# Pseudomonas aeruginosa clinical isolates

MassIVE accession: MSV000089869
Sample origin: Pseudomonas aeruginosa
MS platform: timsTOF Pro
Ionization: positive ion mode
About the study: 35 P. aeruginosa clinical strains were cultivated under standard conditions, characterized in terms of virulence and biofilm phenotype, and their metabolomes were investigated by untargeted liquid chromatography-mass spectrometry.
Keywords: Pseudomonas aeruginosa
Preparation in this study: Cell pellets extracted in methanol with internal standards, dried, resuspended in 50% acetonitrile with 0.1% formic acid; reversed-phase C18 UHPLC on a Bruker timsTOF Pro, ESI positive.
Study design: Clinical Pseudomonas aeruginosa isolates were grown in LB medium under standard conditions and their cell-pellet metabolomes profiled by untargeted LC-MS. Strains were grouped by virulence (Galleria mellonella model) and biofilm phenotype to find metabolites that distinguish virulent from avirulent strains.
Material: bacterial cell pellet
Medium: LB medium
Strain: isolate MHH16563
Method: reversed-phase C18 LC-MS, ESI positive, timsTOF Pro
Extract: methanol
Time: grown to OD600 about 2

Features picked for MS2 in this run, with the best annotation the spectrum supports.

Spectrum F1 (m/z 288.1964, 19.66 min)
288.1963 <100> [C18H26NO2+ precursor] / 175.0634 <21> [C10H9NO2+•] / 146.0605 <21> [C9H8NO+] / 147.0673 <19> [C9H9NO+•] / 188.0715 <16> [C11H10NO2+]
130.0649 <4> [C9H8N+] / 187.0584 <4> / 104.0501 <4> [C7H6N+] / 176.0661 <3> / 93.0574 <3> [C6H7N+•]
162.0545 <2> [C9H8NO2+] / 118.0683 <2> / 148.0708 <2> / 91.0547 <2> [C7H7+] / 133.0515 <2>
131.0679 <2> / 128.0502 <2> [C9H6N+] / 189.0746 <1> / 82.9434 <1> / 174.0572 <1>
105.0352 <1> / 268.9580 <1> / 129.0570 <1> / 105.0533 <1> / 186.0886 <1>
142.0658 <1> [C10H8N+] / 94.0600 <1> / 103.0543 <1> [C8H7+]
What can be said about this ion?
Ion formula C18H26NO2+; adduct and structure open. Likely class: Quinolines and derivatives. (p = 1.00)

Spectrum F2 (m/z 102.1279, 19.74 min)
102.1278 <100> [C6H16N+ precursor] / 74.0958 <46> [C4H12N+ (C2H4 lost)] / 59.0598 <29> / 58.0651 <18> [C3H8N+ (C3H8 lost)] / 72.0806 <9> [C4H10N+ (C2H6 lost)]
60.0444 <2>
Which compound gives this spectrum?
Likely formula C6H15N ([M+H]+, ion C6H16N+). (p = 0.99).
Possible structures for C6H15N [M+H]+ (probability): 40% Triethylamine, CCN(CC)CC; 3% hexylamine, CCCCCCN; 57% none of these

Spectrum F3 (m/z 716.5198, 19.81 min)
575.5049 <100> [C37H67O4+] / 576.5041 <43> / 69.0690 <27> / 83.0853 <20> [C6H11+] / 95.0857 <18> [C7H11+]
67.0543 <14> [C5H7+] / 577.5107 <14> / 55.0531 <14> / 93.0713 <13> / 237.2187 <13>
280.2645 <12> [C18H34NO+] / 57.0692 <10> [C4H9+] / 125.1336 <9> [C9H17+] / 226.9519 <7> / 59.0501 <6> [C3H7O+]
111.1275 <6> / 90.9776 <6> / 311.2608 <5> / 120.9679 <5> [C2H2O4P+] / 99.0850 <5>
80.0555 <5> / 413.2576 <5> / 578.2562 <5> / 57.0328 <5> [C3H5O+] / 243.9397 <5>
265.2523 <5> [C18H33O+] / 64.9763 <4> / 96.0886 <4>
Which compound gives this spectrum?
PE 34:2, C39H74NO8P, [M+H]+; phosphatidylethanolamine by its class-specific fragments.

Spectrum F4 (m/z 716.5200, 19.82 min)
575.5051 <100> [C37H67O4+] / 576.5092 <29> / 55.0538 <22> [C4H7+] / 577.5129 <14> / 93.0689 <8>
226.9507 <8> / 69.0713 <8> / 237.2206 <7> / 95.0845 <7> / 62.0601 <6> [C2H8NO+]
90.9756 <6> / 67.0542 <6> [C5H7+] / 81.0707 <5> [C6H9+] / 97.0647 <5> [C6H9O+] / 265.2526 <5> [C18H33O+]
111.1160 <5> / 83.0847 <4> [C6H11+] / 107.0842 <4> / 280.2622 <4> / 175.0345 <4>
57.0704 <3> / 97.1017 <3> / 555.2748 <3> / 70.0715 <3> / 340.2895 <3>
111.1058 <3> / 281.2600 <3> / 320.9618 <3>
Identity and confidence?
Fragments are those of a phosphatidylethanolamine. Mass fits PE 34:2, C39H74NO8P, as [M+H]+.

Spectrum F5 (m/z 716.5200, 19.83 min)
575.5024 <100> [C37H67O4+] / 576.5060 <39> / 69.0694 <23> [C5H9+] / 83.0840 <13> / 577.5151 <13>
55.0533 <12> / 109.1011 <11> [C8H13+] / 280.2633 <8> [C18H34NO+] / 156.9534 <7> [CH2O7P+] / 121.1015 <7> [C9H13+]
93.0688 <7> / 237.2202 <6> / 57.0717 <6> / 265.2547 <6> / 95.0881 <5>
97.1001 <5> / 226.9496 <5> / 268.2079 <5> / 79.0530 <5> / 58.0359 <5>
107.0871 <5> / 111.0844 <5> / 308.8557 <4> / 308.9033 <4> / 309.0132 <4>
157.1008 <4> [C12H13+] / 282.2801 <4> [C18H36NO+] / 352.8950 <4>
What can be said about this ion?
phosphatidylethanolamine; PE 34:2; C39H74NO8P; [M+H]+.

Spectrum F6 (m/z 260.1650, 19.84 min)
260.1647 <100> [C16H22NO2+ precursor] / 146.0604 <25> [C9H8NO+] / 175.0637 <13> [C10H9NO2+•] / 147.0678 <10> [C9H9NO+•] / 188.0711 <8> [C11H10NO2+ (piece *CCc1[nH]c2ccccc2c(=O)c1O)]
130.0651 <4> [C9H8N+] / 118.0647 <3> [C8H8N+] / 133.0533 <2> / 176.0684 <1> / 93.0584 <1>
148.0715 <1> / 174.0566 <1> / 189.0743 <1> / 132.0805 <1> / 102.0492 <1>
91.0554 <1> / 142.0635 <1> / 133.0840 <1> / 170.0611 <1> / 129.0577 <1>
143.0742 <1> / 69.0686 <1> / 90.9758 <1>
Annotation?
C16H21NO2, seen as [M+H]+. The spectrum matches 2-heptyl-3-hydroxy-4(1H)-Quinolone, CCCCCCCc1[nH]c2ccccc2c(=O)c1O (MSI level 2).

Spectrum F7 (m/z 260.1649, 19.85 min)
260.1649 <100> [C16H22NO2+ precursor] / 146.0604 <21> [C9H8NO+] / 147.0678 <15> [C9H9NO+•] / 175.0628 <11> [C10H9NO2+•] / 188.0713 <5> [C11H10NO2+ (piece *CCc1[nH]c2ccccc2c(=O)c1O)]
130.0652 <4> [C9H8N+] / 176.0662 <2> / 133.0526 <2> / 118.0668 <2> / 104.0509 <2>
93.0570 <1> / 186.0579 <1> / 200.1069 <1> / 202.0881 <1> / 115.0548 <1>
129.0585 <1> / 78.0460 <1> / 158.0608 <1> / 105.0710 <1> / 128.0478 <1>
142.0684 <1>
Best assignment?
2-heptyl-3-hydroxy-4(1H)-Quinolone, C16H21NO2, [M+H]+, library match (level 2). SMILES c1(CCCCCCC)[nH]c2ccccc2c(=O)c1O

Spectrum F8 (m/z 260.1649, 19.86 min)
260.1651 <100> [C16H22NO2+ precursor] / 146.0605 <22> [C9H8NO+] / 175.0635 <12> [C10H9NO2+•] / 147.0675 <9> [C9H9NO+•] / 188.0709 <5> [C11H10NO2+ (piece *CCc1[nH]c2ccccc2c(=O)c1O)]
130.0653 <4> [C9H8N+] / 133.0536 <3> / 118.0653 <2> [C8H8N+] / 104.0505 <2> [C7H6N+] / 176.0672 <2>
129.0583 <1> / 93.0583 <1> / 174.0562 <1> [C10H8NO2+ (piece *Cc1[nH]c2ccccc2c(=O)c1O)] / 148.0718 <1> / 189.0745 <1>
170.0619 <1> / 77.0399 <1> / 94.0601 <1> / 78.0454 <1>
Best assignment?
[M+H]+ of 2-heptyl-3-hydroxy-4(1H)-Quinolone (C16H21NO2); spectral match. CCCCCCCc1[nH]c2ccccc2c(=O)c1O

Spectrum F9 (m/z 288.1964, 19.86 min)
288.1961 <100> [C18H26NO2+ precursor] / 175.0626 <33> [C10H9NO2+•] / 146.0604 <33> [C9H8NO+] / 188.0710 <20> [C11H10NO2+] / 147.0688 <20> [C9H9NO+•]
104.0504 <4> [C7H6N+] / 133.0518 <4> [C8H7NO+•] / 130.0651 <3> [C9H8N+] / 176.0661 <3> / 117.0572 <3>
187.0586 <2> / 129.0567 <2> / 77.0396 <2> [C6H5+] / 93.0585 <2> / 148.0714 <2>
119.0729 <2> / 132.0835 <2> / 160.0751 <2> [C10H10NO+] / 106.0662 <2> [C7H8N+] / 189.0749 <2>
143.0754 <1> / 104.0649 <1> / 132.0441 <1> / 202.0876 <1> / 174.0532 <1>
170.0610 <1> / 128.0528 <1> / 55.0556 <1>
Which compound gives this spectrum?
Ion formula C18H26NO2+; adduct and structure open. (p = 1.00)

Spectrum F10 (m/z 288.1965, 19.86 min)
288.1969 <100> [C18H26NO2+ precursor] / 146.0602 <17> [C9H8NO+] / 147.0682 <17> [C9H9NO+•] / 188.0709 <14> [C11H10NO2+] / 175.0627 <13> [C10H9NO2+•]
148.0713 <4> / 90.9775 <3> / 176.0680 <3> / 118.0656 <3> [C8H8N+] / 174.0554 <2> [C10H8NO2+]
104.0502 <2> [C7H6N+] / 128.0477 <2> / 82.9435 <2> / 129.0581 <1> / 120.0466 <1>
189.0753 <1> / 186.0913 <1> [C12H12NO+] / 186.0556 <1> / 178.1356 <1> / 172.0698 <1>
170.0613 <1> / 159.0628 <1> / 187.0606 <1> / 286.1754 <1> / 156.9571 <1>
116.0716 <1> [C5H10NO2+] / 156.0846 <1> / 201.0748 <1>
Best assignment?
Ion formula C18H26NO2+; adduct and structure open. (p = 1.00)

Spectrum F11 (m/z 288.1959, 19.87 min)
288.1961 <100> [C18H26NO2+ precursor] / 175.0633 <24> [C10H9NO2+•] / 146.0604 <22> [C9H8NO+] / 147.0677 <16> [C9H9NO+•] / 188.0708 <12> [C11H10NO2+]
133.0522 <6> [C8H7NO+•] / 130.0649 <5> [C9H8N+] / 187.0580 <4> / 189.0737 <3> / 176.0660 <2>
90.9774 <2> / 104.0495 <2> [C7H6N+] / 201.0780 <2> / 82.9455 <2> / 132.0805 <1> [C9H10N+]
105.0577 <1> / 148.0729 <1> / 174.0568 <1> / 158.0594 <1> [C10H8NO+] / 118.0640 <1>
190.0742 <1> / 159.0684 <1> / 186.0549 <1> / 105.0335 <1> [C7H5O+] / 188.0435 <1>
104.9910 <1> / 173.0802 <1> / 93.0563 <1>
What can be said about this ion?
Ion formula C18H26NO2+; adduct and structure open. (p = 1.00)

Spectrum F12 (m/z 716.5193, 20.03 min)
575.5008 <100> / 576.5078 <39> / 577.5115 <24> / 121.1011 <24> [C9H13+] / 69.0699 <21> [C5H9+]
83.0856 <20> [C6H11+] / 93.0690 <18> / 55.0536 <16> [C4H7+] / 81.0693 <15> [C6H9+] / 67.0543 <15> [C5H7+]
280.2655 <11> / 71.0850 <11> [C5H11+] / 57.0682 <9> / 714.9802 <7> / 59.0478 <6>
62.0599 <6> [C2H8NO+] / 99.0821 <6> / 647.4265 <5> / 95.0860 <5> [C7H11+] / 105.0684 <5>
376.9862 <5> / 175.1320 <5> / 216.1654 <5> / 311.2585 <5> [C19H35O3+] / 312.2647 <5>
554.7278 <5> / 611.8204 <5> / 97.1018 <4> [C7H13+]
What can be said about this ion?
PE 34:2, C39H74NO8P, [M+H]+; phosphatidylethanolamine by its class-specific fragments.
